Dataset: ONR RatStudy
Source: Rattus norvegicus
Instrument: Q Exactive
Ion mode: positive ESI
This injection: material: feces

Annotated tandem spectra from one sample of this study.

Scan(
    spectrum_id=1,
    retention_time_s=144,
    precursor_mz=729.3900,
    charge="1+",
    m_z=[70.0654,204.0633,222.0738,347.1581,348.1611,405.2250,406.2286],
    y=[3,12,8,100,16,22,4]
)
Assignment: Unassigned.

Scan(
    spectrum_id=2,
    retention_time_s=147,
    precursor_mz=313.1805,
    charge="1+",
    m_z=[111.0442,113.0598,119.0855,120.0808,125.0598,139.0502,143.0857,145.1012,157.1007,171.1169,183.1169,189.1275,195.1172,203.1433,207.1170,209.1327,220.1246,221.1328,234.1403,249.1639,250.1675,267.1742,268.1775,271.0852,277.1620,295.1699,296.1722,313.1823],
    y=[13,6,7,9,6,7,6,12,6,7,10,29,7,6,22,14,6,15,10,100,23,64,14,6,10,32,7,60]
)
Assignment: Composition C20H25O3+; not identified further.
Peak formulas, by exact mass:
  111.0442 = C6H7O2+
  113.0598 = C6H9O2+
  119.0855 = C9H11+ loss of C11H14O3
  125.0598 = C7H9O2+ loss of C13H16O
  143.0857 = C11H11+ loss of C9H14O3
  145.1012 = C11H13+ loss of C9H12O3
  157.1007 = C12H13+ loss of C8H12O3
  171.1169 = C13H15+ loss of C7H10O3
  183.1169 = C14H15+ loss of C6H10O3
  189.1275 = C13H17O+ loss of C7H8O2
  195.1172 = C15H15+ loss of C5H10O3
  203.1433 = C14H19O+ loss of C6H6O2
  207.1170 = C16H15+ loss of C4H10O3
  209.1327 = C16H17+ loss of C4H8O3
  221.1328 = C17H17+ loss of C3H8O3
  249.1639 = C19H21+ loss of CH2O2 + H2O
  267.1742 = C19H23O+ loss of CH2O2
  295.1699 = C20H23O2+ loss of H2O
  313.1823 = C20H25O3+ precursor

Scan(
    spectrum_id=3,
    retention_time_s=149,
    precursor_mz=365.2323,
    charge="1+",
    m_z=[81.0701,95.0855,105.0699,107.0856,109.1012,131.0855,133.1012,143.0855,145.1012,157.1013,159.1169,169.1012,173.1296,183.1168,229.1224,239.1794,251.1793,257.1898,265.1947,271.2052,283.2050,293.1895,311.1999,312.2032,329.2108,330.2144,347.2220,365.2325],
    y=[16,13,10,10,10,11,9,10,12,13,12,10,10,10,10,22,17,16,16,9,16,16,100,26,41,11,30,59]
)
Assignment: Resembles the [M+H]+ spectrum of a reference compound (CC(CCC(=O)O)C1CCC2C3C(=O)C(O)C4CC(O)CCC4(C)C3CCC12C, m/z 407.2792); the precursor differs by -C3H6. (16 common, 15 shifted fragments) Formula C21H32O5, [M+H]+. The scaffold is a hypothesis.
Peak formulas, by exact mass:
  81.0701 = C6H9+
  95.0855 = C7H11+
  105.0699 = C8H9+
  107.0856 = C8H11+
  109.1012 = C8H13+
  131.0855 = C10H11+
  133.1012 = C10H13+
  143.0855 = C11H11+
  145.1012 = C11H13+
  157.1013 = C12H13+
  159.1169 = C12H15+
  169.1012 = C13H13+ loss of C8H20O5
  183.1168 = C14H15+ loss of C7H18O5
  239.1794 = C18H23+ loss of C3H10O5
  251.1793 = C19H23+ loss of C2H10O5
  265.1947 = C20H25+ loss of CH8O5
  283.2050 = C20H27O+ loss of CH6O4
  293.1895 = C21H25O+ loss of H8O4
  311.1999 = C21H27O2+ loss of 3 H2O
  329.2108 = C21H29O3+ loss of 2 H2O
  347.2220 = C21H31O4+ loss of H2O
  365.2325 = C21H33O5+ precursor

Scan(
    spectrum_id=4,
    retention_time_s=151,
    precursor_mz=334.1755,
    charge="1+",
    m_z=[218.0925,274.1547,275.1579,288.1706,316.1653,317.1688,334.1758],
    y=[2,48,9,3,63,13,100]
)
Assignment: Likely formula C17H23N3O4 ([M+H]+, ion C17H24N3O4+).
Peak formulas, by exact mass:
  274.1547 = C15H20N3O2+ loss of C2H4O2
  288.1706 = C16H22N3O2+ loss of CH2O2
  316.1653 = C17H22N3O3+ loss of H2O
  334.1758 = C17H24N3O4+ precursor

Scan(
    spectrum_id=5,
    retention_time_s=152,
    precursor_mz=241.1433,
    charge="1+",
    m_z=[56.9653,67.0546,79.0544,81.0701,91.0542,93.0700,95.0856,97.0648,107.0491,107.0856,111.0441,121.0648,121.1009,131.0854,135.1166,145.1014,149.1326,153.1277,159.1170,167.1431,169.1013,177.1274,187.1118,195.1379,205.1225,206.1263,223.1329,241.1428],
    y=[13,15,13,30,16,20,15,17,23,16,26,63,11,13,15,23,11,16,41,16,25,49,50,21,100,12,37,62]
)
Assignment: Likely formula C13H20O4 ([M+H]+, ion C13H21O4+).
Peak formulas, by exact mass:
  67.0546 = C5H7+ loss of C8H14O4
  79.0544 = C6H7+ loss of C7H14O4
  81.0701 = C6H9+ loss of C7H12O4
  91.0542 = C7H7+ loss of C6H14O4
  93.0700 = C7H9+ loss of C6H12O4
  95.0856 = C7H11+ loss of C6H10O4
  97.0648 = C6H9O+ loss of C7H12O3
  107.0491 = C7H7O+ loss of C6H14O3
  107.0856 = C8H11+ loss of C5H10O4
  111.0441 = C6H7O2+ loss of C7H14O2
  121.0648 = C8H9O+ loss of C5H12O3
  121.1009 = C9H13+ loss of C4H8O4
  131.0854 = C10H11+ loss of C3H10O4
  135.1166 = C10H15+ loss of C3H6O4
  145.1014 = C11H13+ loss of C2H8O4
  149.1326 = C11H17+ loss of C2H4O4
  153.1277 = C10H17O+ loss of C3H4O3
  159.1170 = C12H15+ loss of CH6O4
  167.1431 = C11H19O+ loss of C2H2O3
  169.1013 = C13H13+ loss of H8O4
  177.1274 = C12H17O+ loss of CH2O2 + H2O
  187.1118 = C13H15O+ loss of 3 H2O
  195.1379 = C12H19O2+ loss of CH2O2
  205.1225 = C13H17O2+ loss of 2 H2O
  223.1329 = C13H19O3+ loss of H2O
  241.1428 = C13H21O4+ precursor

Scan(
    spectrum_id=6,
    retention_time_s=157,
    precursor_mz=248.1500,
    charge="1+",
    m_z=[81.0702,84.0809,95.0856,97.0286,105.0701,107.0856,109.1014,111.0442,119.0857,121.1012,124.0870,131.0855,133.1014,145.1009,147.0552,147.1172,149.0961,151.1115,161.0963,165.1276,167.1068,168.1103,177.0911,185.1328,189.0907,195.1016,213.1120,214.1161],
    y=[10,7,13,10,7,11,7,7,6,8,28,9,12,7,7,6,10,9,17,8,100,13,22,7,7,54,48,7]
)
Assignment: Likely formula C11H18O5 ([M+NH4]+, ion C11H22NO5+).
Peak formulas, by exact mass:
  81.0702 = C6H9+ loss of C5H13NO5
  95.0856 = C7H11+ loss of C4H11NO5
  97.0286 = C5H5O2+ loss of C6H17NO3
  105.0701 = C8H9+ loss of C3H13NO5
  107.0856 = C8H11+ loss of C3H11NO5
  109.1014 = C8H13+ loss of C3H9NO5
  111.0442 = C6H7O2+ loss of C5H15NO3
  119.0857 = C9H11+ loss of C2H11NO5
  121.1012 = C9H13+ loss of C2H9NO5
  131.0855 = C10H11+ loss of CH11NO5
  133.1014 = C10H13+ loss of CH9NO5
  149.0961 = C10H13O+ loss of CH9NO4
  151.1115 = C10H15O+ loss of CH7NO4
  167.1068 = C10H15O2+ loss of CH7NO3
  177.0911 = C11H13O2+ loss of H9NO3
  195.1016 = C11H15O3+ loss of 2 H2O + NH3
  213.1120 = C11H17O4+ loss of H2O + NH3

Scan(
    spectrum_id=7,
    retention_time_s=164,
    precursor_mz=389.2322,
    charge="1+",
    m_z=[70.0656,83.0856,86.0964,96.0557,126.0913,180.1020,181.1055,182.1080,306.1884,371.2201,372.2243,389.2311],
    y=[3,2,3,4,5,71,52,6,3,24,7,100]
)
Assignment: Unknown.

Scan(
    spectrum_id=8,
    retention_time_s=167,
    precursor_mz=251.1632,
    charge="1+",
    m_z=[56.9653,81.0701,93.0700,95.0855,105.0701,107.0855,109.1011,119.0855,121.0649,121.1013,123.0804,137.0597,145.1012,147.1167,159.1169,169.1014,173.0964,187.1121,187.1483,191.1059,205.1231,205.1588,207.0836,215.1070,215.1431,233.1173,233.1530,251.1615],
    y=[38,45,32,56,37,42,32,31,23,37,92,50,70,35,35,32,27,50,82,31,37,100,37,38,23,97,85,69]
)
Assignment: Likely formula C15H22O3 ([M+H]+, ion C15H23O3+).
Peak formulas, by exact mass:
  81.0701 = C6H9+ loss of C9H14O3
  93.0700 = C7H9+ loss of C8H14O3
  95.0855 = C7H11+ loss of C8H12O3
  105.0701 = C8H9+ loss of C7H14O3
  107.0855 = C8H11+ loss of C7H12O3
  109.1011 = C8H13+ loss of C7H10O3
  119.0855 = C9H11+ loss of C6H12O3
  121.0649 = C8H9O+ loss of C7H14O2
  121.1013 = C9H13+ loss of C6H10O3
  123.0804 = C8H11O+ loss of C7H12O2
  137.0597 = C8H9O2+ loss of C7H14O
  145.1012 = C11H13+ loss of C4H10O3
  147.1167 = C11H15+ loss of C4H8O3
  159.1169 = C12H15+ loss of C3H8O3
  169.1014 = C13H13+ loss of C2H10O3
  173.0964 = C12H13O+ loss of C3H10O2
  187.1121 = C13H15O+ loss of C2H8O2
  187.1483 = C14H19+ loss of CH2O2 + H2O
  191.1059 = C12H15O2+ loss of C3H8O
  205.1231 = C13H17O2+ loss of C2H6O
  205.1588 = C14H21O+ loss of CH2O2
  215.1431 = C15H19O+ loss of 2 H2O
  233.1530 = C15H21O2+ loss of H2O
  251.1615 = C15H23O3+ precursor

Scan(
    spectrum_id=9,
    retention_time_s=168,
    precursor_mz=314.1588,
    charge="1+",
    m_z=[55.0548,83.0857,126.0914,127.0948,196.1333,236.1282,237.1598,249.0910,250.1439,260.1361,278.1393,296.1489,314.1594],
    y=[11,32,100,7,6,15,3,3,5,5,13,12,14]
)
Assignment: Composition C15H24NO6+; not identified further.
Peak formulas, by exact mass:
  55.0548 = C4H7+
  83.0857 = C6H11+
  126.0914 = C7H12NO+ loss of C8H12O5
  196.1333 = C11H18NO2+ loss of C4H6O4
  236.1282 = C13H18NO3+ loss of C2H6O3
  250.1439 = C14H20NO3+ loss of CH2O2 + H2O
  278.1393 = C15H20NO4+ loss of 2 H2O
  296.1489 = C15H22NO5+ loss of H2O
  314.1594 = C15H24NO6+ precursor

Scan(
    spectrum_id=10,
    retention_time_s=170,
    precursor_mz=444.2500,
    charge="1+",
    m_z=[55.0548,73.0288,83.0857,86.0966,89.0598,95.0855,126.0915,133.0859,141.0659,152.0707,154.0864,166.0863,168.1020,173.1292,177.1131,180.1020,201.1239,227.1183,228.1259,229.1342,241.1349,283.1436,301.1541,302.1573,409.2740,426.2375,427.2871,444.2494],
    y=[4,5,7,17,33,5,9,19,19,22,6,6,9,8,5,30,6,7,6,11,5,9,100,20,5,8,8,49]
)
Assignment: Composition C24H34N3O5+; not identified further.
Peak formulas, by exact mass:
  55.0548 = C4H7+
  73.0288 = C3H5O2+
  83.0857 = C6H11+
  86.0966 = C5H12N+
  95.0855 = C7H11+
  126.0915 = C7H12NO+
  141.0659 = C6H9N2O2+
  152.0707 = C8H10NO2+
  154.0864 = C8H12NO2+
  166.0863 = C9H12NO2+
  168.1020 = C9H14NO2+
  173.1292 = C8H17N2O2+
  180.1020 = C10H14NO2+
  201.1239 = C9H17N2O3+
  227.1183 = C14H15N2O+
  229.1342 = C14H17N2O+
  241.1349 = C15H17N2O+
  283.1436 = C17H19N2O2+ loss of C7H15NO3
  301.1541 = C17H21N2O3+ loss of C7H13NO2
  426.2375 = C24H32N3O4+ loss of H2O
  444.2494 = C24H34N3O5+ precursor

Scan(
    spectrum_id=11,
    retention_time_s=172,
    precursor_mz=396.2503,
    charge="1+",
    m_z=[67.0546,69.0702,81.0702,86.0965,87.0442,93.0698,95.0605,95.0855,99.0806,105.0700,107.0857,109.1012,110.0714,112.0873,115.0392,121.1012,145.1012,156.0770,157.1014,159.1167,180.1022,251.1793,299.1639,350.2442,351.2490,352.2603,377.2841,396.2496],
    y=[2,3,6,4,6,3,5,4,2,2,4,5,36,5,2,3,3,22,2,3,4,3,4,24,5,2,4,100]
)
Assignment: Likely formula C20H33N3O5 ([M+H]+, ion C20H34N3O5+).
Peak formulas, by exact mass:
  67.0546 = C5H7+
  69.0702 = C5H9+
  81.0702 = C6H9+
  86.0965 = C5H12N+
  87.0442 = C4H7O2+
  93.0698 = C7H9+
  95.0605 = C5H7N2+
  95.0855 = C7H11+
  99.0806 = C6H11O+
  105.0700 = C8H9+
  107.0857 = C8H11+
  109.1012 = C8H13+
  110.0714 = C5H8N3+
  112.0873 = C5H10N3+
  115.0392 = C5H7O3+
  121.1012 = C9H13+
  145.1012 = C11H13+
  156.0770 = C6H10N3O2+
  157.1014 = C12H13+
  159.1167 = C12H15+
  180.1022 = C10H14NO2+
  251.1793 = C19H23+ loss of CH11N3O5
  299.1639 = C19H23O3+ loss of CH11N3O2
  350.2442 = C19H32N3O3+ loss of CH2O2
  352.2603 = C19H34N3O3+ loss of CO2
  396.2496 = C20H34N3O5+ precursor
Chance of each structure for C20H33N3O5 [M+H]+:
  O=C(O)CCCCCCCCCCCCC(=O)NC(Cc1cnc[nH]1)C(=O)O (in silico): 0.15
  CCCCCCCCCCOC(=O)CCC(=O)NC(Cc1cnc[nH]1)C(=O)O (in silico): 0.03
  none of these: 0.82

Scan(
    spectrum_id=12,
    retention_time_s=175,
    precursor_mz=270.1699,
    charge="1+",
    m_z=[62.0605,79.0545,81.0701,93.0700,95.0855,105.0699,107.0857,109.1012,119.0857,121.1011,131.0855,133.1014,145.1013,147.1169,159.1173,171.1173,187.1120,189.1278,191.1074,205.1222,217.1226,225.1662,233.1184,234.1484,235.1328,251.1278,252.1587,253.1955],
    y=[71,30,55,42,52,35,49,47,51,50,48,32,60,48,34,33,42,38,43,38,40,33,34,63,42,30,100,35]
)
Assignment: Composition C14H24NO4+; not identified further.
Peak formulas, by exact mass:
  62.0605 = C2H8NO+
  79.0545 = C6H7+ loss of C8H17NO4
  81.0701 = C6H9+ loss of C8H15NO4
  93.0700 = C7H9+ loss of C7H15NO4
  95.0855 = C7H11+ loss of C7H13NO4
  105.0699 = C8H9+ loss of C6H15NO4
  107.0857 = C8H11+ loss of C6H13NO4
  109.1012 = C8H13+ loss of C6H11NO4
  119.0857 = C9H11+ loss of C5H13NO4
  121.1011 = C9H13+ loss of C5H11NO4
  131.0855 = C10H11+ loss of C4H13NO4
  133.1014 = C10H13+ loss of C4H11NO4
  145.1013 = C11H13+ loss of C3H11NO4
  147.1169 = C11H15+ loss of C3H9NO4
  159.1173 = C12H15+ loss of C2H9NO4
  171.1173 = C13H15+ loss of CH9NO4
  187.1120 = C13H15O+ loss of CH9NO3
  189.1278 = C13H17O+ loss of CH7NO3
  191.1074 = C12H15O2+ loss of C2H9NO2
  205.1222 = C13H17O2+ loss of CH7NO2
  217.1226 = C14H17O2+ loss of 2 H2O + NH3
  234.1484 = C14H20NO2+ loss of 2 H2O
  235.1328 = C14H19O3+ loss of H2O + NH3
  252.1587 = C14H22NO3+ loss of H2O

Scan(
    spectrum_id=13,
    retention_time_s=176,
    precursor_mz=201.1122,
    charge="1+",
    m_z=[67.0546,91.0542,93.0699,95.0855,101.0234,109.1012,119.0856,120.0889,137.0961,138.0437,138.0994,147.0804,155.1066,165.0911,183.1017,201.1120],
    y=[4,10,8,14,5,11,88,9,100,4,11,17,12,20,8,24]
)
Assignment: Composition C10H17O4+; not identified further.
Peak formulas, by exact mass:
  67.0546 = C5H7+ loss of C5H10O4
  91.0542 = C7H7+ loss of C3H10O4
  93.0699 = C7H9+ loss of C3H8O4
  95.0855 = C7H11+ loss of C3H6O4
  101.0234 = C4H5O3+ loss of C6H12O
  109.1012 = C8H13+ loss of C2H4O4
  119.0856 = C9H11+ loss of CH6O4
  137.0961 = C9H13O+ loss of CH2O2 + H2O
  147.0804 = C10H11O+ loss of 3 H2O
  155.1066 = C9H15O2+ loss of CH2O2
  165.0911 = C10H13O2+ loss of 2 H2O
  183.1017 = C10H15O3+ loss of H2O
  201.1120 = C10H17O4+ precursor

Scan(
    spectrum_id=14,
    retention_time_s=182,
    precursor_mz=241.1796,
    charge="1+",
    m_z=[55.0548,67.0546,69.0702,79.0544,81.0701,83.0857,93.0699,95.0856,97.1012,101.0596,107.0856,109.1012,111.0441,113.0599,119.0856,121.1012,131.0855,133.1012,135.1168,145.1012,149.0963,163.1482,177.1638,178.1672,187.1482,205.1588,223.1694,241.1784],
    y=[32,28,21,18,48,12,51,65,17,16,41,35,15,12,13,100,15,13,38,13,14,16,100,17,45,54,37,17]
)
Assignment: Composition C14H25O3+; not identified further.
Peak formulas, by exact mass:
  55.0548 = C4H7+ loss of C10H18O3
  67.0546 = C5H7+ loss of C9H18O3
  69.0702 = C5H9+ loss of C9H16O3
  79.0544 = C6H7+ loss of C8H18O3
  81.0701 = C6H9+ loss of C8H16O3
  83.0857 = C6H11+ loss of C8H14O3
  93.0699 = C7H9+ loss of C7H16O3
  95.0856 = C7H11+ loss of C7H14O3
  97.1012 = C7H13+ loss of C7H12O3
  101.0596 = C5H9O2+ loss of C9H16O
  107.0856 = C8H11+ loss of C6H14O3
  109.1012 = C8H13+ loss of C6H12O3
  111.0441 = C6H7O2+ loss of C8H18O
  113.0599 = C6H9O2+ loss of C8H16O
  119.0856 = C9H11+ loss of C5H14O3
  121.1012 = C9H13+ loss of C5H12O3
  131.0855 = C10H11+ loss of C4H14O3
  135.1168 = C10H15+ loss of C4H10O3
  145.1012 = C11H13+ loss of C3H12O3
  163.1482 = C12H19+ loss of C2H6O3
  177.1638 = C13H21+ loss of CH2O2 + H2O
  187.1482 = C14H19+ loss of 3 H2O
  205.1588 = C14H21O+ loss of 2 H2O
  223.1694 = C14H23O2+ loss of H2O
  241.1784 = C14H25O3+ precursor

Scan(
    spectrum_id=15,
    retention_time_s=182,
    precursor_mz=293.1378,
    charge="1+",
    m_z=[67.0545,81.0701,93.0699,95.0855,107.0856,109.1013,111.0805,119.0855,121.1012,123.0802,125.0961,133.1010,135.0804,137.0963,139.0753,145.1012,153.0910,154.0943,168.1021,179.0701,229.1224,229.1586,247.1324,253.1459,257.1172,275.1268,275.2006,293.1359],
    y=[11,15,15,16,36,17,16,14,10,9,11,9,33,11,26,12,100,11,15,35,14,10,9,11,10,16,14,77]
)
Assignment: No confident match or formula.

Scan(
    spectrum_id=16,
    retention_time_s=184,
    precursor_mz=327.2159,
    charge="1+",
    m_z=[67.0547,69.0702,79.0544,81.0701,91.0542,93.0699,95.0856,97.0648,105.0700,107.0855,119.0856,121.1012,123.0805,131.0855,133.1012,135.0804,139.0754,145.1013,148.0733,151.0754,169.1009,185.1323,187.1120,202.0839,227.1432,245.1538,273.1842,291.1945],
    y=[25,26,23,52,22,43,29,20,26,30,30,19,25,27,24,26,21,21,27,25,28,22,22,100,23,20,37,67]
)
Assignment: Composition C18H31O5+; not identified further.
Peak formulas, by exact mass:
  67.0547 = C5H7+
  69.0702 = C5H9+
  79.0544 = C6H7+
  81.0701 = C6H9+
  91.0542 = C7H7+
  93.0699 = C7H9+
  95.0856 = C7H11+
  97.0648 = C6H9O+
  105.0700 = C8H9+
  107.0855 = C8H11+
  119.0856 = C9H11+
  121.1012 = C9H13+
  123.0805 = C8H11O+
  131.0855 = C10H11+ loss of C8H20O5
  133.1012 = C10H13+ loss of C8H18O5
  135.0804 = C9H11O+ loss of C9H20O4
  139.0754 = C8H11O2+ loss of C10H20O3
  145.1013 = C11H13+ loss of C7H18O5
  151.0754 = C9H11O2+ loss of C9H20O3
  169.1009 = C13H13+ loss of C5H18O5
  227.1432 = C16H19O+ loss of C2H12O4
  245.1538 = C16H21O2+ loss of C2H10O3
  273.1842 = C18H25O2+ loss of 3 H2O
  291.1945 = C18H27O3+ loss of 2 H2O

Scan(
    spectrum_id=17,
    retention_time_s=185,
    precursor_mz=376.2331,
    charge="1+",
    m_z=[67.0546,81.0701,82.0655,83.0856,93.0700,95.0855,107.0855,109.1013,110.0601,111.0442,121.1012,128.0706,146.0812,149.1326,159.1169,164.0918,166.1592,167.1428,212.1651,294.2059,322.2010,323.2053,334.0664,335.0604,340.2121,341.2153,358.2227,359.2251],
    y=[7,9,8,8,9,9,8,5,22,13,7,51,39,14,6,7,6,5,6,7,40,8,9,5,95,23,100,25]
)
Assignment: Likely formula C18H33NO7 ([M+H]+, ion C18H34NO7+).
Peak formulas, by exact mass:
  67.0546 = C5H7+
  81.0701 = C6H9+
  82.0655 = C5H8N+
  83.0856 = C6H11+
  93.0700 = C7H9+
  95.0855 = C7H11+
  107.0855 = C8H11+
  109.1013 = C8H13+
  110.0601 = C6H8NO+
  111.0442 = C6H7O2+
  121.1012 = C9H13+
  128.0706 = C6H10NO2+
  146.0812 = C6H12NO3+
  149.1326 = C11H17+
  159.1169 = C12H15+
  164.0918 = C6H14NO4+
  166.1592 = C11H20N+
  167.1428 = C11H19O+
  212.1651 = C12H22NO2+ loss of C6H12O5
  294.2059 = C17H28NO3+ loss of CH6O4
  322.2010 = C18H28NO4+ loss of 3 H2O
  340.2121 = C18H30NO5+ loss of 2 H2O
  358.2227 = C18H32NO6+ loss of H2O

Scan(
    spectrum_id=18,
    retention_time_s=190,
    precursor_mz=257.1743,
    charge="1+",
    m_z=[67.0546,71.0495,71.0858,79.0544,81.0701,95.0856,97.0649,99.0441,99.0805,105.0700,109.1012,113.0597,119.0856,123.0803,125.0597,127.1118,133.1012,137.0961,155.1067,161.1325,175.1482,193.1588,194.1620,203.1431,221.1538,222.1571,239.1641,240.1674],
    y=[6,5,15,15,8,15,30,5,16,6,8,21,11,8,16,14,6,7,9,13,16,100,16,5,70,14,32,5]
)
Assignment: Composition C14H25O4+; not identified further.
Peak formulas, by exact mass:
  67.0546 = C5H7+ loss of C9H18O4
  71.0495 = C4H7O+ loss of C10H18O3
  71.0858 = C5H11+ loss of C9H14O4
  79.0544 = C6H7+ loss of C8H18O4
  81.0701 = C6H9+ loss of C8H16O4
  95.0856 = C7H11+ loss of C7H14O4
  97.0649 = C6H9O+ loss of C8H16O3
  99.0441 = C5H7O2+ loss of C9H18O2
  99.0805 = C6H11O+ loss of C8H14O3
  105.0700 = C8H9+ loss of C6H16O4
  109.1012 = C8H13+ loss of C6H12O4
  113.0597 = C6H9O2+ loss of C8H16O2
  119.0856 = C9H11+ loss of C5H14O4
  123.0803 = C8H11O+ loss of C6H14O3
  125.0597 = C7H9O2+ loss of C7H16O2
  127.1118 = C8H15O+ loss of C6H10O3
  133.1012 = C10H13+ loss of C4H12O4
  137.0961 = C9H13O+ loss of C5H12O3
  155.1067 = C9H15O2+ loss of C5H10O2
  161.1325 = C12H17+ loss of C2H8O4
  175.1482 = C13H19+ loss of CH6O4
  193.1588 = C13H21O+ loss of CH2O2 + H2O
  203.1431 = C14H19O+ loss of 3 H2O
  221.1538 = C14H21O2+ loss of 2 H2O
  239.1641 = C14H23O3+ loss of H2O

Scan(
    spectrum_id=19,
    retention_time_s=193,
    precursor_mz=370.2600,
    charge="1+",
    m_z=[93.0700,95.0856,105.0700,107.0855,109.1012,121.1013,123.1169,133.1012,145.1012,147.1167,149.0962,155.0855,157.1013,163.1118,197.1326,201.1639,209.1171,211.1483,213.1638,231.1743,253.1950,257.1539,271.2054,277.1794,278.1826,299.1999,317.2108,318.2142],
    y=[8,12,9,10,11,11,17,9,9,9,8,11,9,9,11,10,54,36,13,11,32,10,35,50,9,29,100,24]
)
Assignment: Likely formula C20H32O5 ([M+NH4]+, ion C20H36NO5+).
Peak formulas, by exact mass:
  93.0700 = C7H9+
  95.0856 = C7H11+
  105.0700 = C8H9+
  107.0855 = C8H11+
  109.1012 = C8H13+
  121.1013 = C9H13+
  123.1169 = C9H15+
  133.1012 = C10H13+
  145.1012 = C11H13+
  147.1167 = C11H15+
  149.0962 = C10H13O+
  155.0855 = C12H11+
  157.1013 = C12H13+
  163.1118 = C11H15O+
  197.1326 = C15H17+ loss of C5H19NO5
  201.1639 = C15H21+ loss of C5H15NO5
  209.1171 = C12H17O3+ loss of C8H19NO2
  253.1950 = C19H25+ loss of CH11NO5
  257.1539 = C17H21O2+ loss of C3H15NO3
  271.2054 = C19H27O+ loss of CH9NO4
  277.1794 = C17H25O3+ loss of C3H11NO2
  299.1999 = C20H27O2+ loss of H9NO3
  317.2108 = C20H29O3+ loss of 2 H2O + NH3

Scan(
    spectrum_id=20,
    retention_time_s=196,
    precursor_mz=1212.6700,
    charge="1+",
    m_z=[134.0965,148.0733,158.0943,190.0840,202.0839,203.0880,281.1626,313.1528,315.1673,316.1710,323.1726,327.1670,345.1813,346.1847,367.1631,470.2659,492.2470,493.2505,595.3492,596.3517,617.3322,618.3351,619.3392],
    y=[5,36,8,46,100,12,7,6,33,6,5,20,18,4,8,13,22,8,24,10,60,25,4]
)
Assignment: No annotation.

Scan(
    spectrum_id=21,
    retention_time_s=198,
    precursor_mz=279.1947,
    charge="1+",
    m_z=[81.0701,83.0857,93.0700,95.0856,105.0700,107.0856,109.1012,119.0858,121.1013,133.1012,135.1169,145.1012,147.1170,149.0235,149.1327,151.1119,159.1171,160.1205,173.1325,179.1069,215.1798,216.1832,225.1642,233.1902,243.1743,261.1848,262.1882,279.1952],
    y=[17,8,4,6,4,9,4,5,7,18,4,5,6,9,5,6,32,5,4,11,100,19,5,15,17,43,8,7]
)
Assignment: Likely formula C17H26O3 ([M+H]+, ion C17H27O3+).
Peak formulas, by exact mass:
  81.0701 = C6H9+ loss of C11H18O3
  83.0857 = C6H11+ loss of C11H16O3
  95.0856 = C7H11+ loss of C10H16O3
  105.0700 = C8H9+ loss of C9H18O3
  107.0856 = C8H11+ loss of C9H16O3
  109.1012 = C8H13+ loss of C9H14O3
  119.0858 = C9H11+ loss of C8H16O3
  121.1013 = C9H13+ loss of C8H14O3
  133.1012 = C10H13+ loss of C7H14O3
  135.1169 = C10H15+ loss of C7H12O3
  145.1012 = C11H13+ loss of C6H14O3
  147.1170 = C11H15+ loss of C6H12O3
  149.1327 = C11H17+ loss of C6H10O3
  151.1119 = C10H15O+ loss of C7H12O2
  159.1171 = C12H15+ loss of C5H12O3
  173.1325 = C13H17+ loss of C4H10O3
  179.1069 = C11H15O2+ loss of C6H12O
  215.1798 = C16H23+ loss of CH2O2 + H2O
  225.1642 = C17H21+ loss of 3 H2O
  233.1902 = C16H25O+ loss of CH2O2
  243.1743 = C17H23O+ loss of 2 H2O
  261.1848 = C17H25O2+ loss of H2O
  279.1952 = C17H27O3+ precursor

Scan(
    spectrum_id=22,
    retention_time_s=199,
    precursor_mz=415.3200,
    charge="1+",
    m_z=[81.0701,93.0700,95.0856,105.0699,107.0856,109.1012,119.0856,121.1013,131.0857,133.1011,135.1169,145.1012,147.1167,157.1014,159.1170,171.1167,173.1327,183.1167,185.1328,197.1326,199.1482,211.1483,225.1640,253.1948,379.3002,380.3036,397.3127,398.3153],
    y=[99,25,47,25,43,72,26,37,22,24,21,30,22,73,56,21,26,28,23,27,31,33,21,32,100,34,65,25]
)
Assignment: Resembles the [M+H-2H2O]+ spectrum of 5beta-Bufol (CC(CCCC(C)(O)CO)C1CCC2C3C(O)CC4CC(O)CCC4(C)C3CC(O)C12C, m/z 417.3363); the precursor differs by -H2. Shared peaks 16, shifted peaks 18. Ion formula C27H43O3+. The link is tentative.
Peak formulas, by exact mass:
  93.0700 = C7H9+
  95.0856 = C7H11+
  105.0699 = C8H9+
  107.0856 = C8H11+
  109.1012 = C8H13+
  119.0856 = C9H11+
  121.1013 = C9H13+
  131.0857 = C10H11+
  133.1011 = C10H13+
  135.1169 = C10H15+
  145.1012 = C11H13+
  147.1167 = C11H15+
  157.1014 = C12H13+
  159.1170 = C12H15+
  171.1167 = C13H15+
  173.1327 = C13H17+
  183.1167 = C14H15+
  185.1328 = C14H17+
  197.1326 = C15H17+
  199.1482 = C15H19+
  211.1483 = C16H19+
  225.1640 = C17H21+ loss of C10H22O3
  253.1948 = C19H25+ loss of C8H18O3
  379.3002 = C27H39O+ loss of 2 H2O
  397.3127 = C27H41O2+ loss of H2O
